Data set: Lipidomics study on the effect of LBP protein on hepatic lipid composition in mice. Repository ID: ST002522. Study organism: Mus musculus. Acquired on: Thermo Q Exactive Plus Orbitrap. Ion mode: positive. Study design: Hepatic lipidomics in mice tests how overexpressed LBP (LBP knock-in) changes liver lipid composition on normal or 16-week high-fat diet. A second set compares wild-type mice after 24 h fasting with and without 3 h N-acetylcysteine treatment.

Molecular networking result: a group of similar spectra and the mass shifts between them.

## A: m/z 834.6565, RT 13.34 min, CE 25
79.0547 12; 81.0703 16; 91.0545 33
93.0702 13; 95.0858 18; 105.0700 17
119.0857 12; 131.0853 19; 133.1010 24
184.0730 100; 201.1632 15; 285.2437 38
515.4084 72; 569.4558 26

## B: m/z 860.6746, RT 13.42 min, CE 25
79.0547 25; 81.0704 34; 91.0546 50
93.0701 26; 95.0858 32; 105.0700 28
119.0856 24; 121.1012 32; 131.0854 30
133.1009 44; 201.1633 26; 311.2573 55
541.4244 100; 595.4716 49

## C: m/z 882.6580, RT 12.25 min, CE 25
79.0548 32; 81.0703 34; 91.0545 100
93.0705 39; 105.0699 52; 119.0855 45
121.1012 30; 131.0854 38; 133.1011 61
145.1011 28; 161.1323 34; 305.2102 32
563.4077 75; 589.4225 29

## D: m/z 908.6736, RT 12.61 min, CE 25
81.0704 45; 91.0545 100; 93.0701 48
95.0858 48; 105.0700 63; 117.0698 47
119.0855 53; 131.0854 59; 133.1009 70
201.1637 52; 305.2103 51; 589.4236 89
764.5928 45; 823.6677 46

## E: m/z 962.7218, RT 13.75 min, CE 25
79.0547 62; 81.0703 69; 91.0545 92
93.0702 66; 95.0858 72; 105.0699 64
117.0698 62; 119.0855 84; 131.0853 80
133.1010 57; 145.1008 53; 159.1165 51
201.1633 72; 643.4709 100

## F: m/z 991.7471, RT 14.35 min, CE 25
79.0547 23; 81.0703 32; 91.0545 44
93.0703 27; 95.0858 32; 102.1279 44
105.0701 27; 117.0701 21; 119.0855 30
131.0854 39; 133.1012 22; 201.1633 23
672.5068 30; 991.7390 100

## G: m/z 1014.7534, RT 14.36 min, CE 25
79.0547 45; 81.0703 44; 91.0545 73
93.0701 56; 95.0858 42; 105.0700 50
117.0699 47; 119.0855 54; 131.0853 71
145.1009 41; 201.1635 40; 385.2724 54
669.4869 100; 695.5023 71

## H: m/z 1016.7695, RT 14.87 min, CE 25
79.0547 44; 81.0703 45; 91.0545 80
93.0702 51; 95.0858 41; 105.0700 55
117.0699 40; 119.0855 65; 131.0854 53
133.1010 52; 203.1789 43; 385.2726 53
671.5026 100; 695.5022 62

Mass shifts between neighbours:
D vs C: delta m/z 26.0156, +C2H2
E vs C: delta m/z 80.0637, +C6H8
C vs A: delta m/z 48.0015, +C4
F vs C: delta m/z 109.0891, +C7H11N
D vs B: delta m/z 47.9991, +C4
G vs E: delta m/z 52.0316, +C4H4
H vs G: delta m/z 2.0161, +H2

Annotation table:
C: Level 3: TG 54:13 | C57H84O6 | [M+NH4]+.
D: Composition C59H90NO6+; not identified further. Class: Glycerolipids.
E: Composition C63H96NO6+; not identified further. Class: Glycerolipids.
A: [M+NH4]+ of TG 50:9, C53H84O6 (rule-based lipid annotation).
F: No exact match. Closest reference: TG 60:15 ([M+NH4]+ 962.7232), shifted by +29.0265 (+CH3N). (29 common, 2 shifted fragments) That gives C64H95NO6 ([M+NH4]+). The link is tentative.
B: Composition C55H90NO6+; not identified further. Class: Glycerolipids.
G: Peaks explained: 695.5023 C47H67O4+, 669.4869 C45H65O4+, 131.0853 C10H11+, 119.0855 C9H11+, 93.0701 C7H9+, 91.0545 C7H7+. Composition C67H100NO6+; not identified further. Class: Glycerolipids.
H: Likely formula C67H98O6 ([M+NH4]+, ion C67H102NO6+). Class: Glycerolipids.
